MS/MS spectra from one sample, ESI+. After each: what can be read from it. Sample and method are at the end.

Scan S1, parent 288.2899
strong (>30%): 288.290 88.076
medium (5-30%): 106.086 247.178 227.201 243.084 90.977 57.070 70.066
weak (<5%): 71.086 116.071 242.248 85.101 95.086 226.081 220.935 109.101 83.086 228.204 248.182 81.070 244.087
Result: Ion formula C17H38NO2+; adduct and structure open. tR 266 s.
Structure candidates for C17H34O2 [M+NH4]+, most likely first: Methyl hexadecanoate, CCCCCCCCCCCCCCCC(=O)OC, p=0.24; FA 17:0, CCCCCCCCCCCCCCCCC(=O)O, p=0.19; not listed, p=0.57

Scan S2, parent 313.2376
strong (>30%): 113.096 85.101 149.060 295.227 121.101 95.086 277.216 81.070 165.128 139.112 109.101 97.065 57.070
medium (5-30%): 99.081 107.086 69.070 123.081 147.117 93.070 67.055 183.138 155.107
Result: Ion formula C18H33O4+; adduct and structure open. tR 267 s.

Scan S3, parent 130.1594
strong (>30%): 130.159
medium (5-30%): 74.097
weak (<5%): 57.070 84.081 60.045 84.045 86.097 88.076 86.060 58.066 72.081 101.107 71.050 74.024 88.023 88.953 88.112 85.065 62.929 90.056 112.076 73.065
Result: Ion formula C8H20N+; adduct and structure open. tR 265 s.

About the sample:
Mass spectrometer: Q Exactive
Sample metadata: run type: blank
Title: U19 T1000 Serum Untargeted Metabolomics
Keywords: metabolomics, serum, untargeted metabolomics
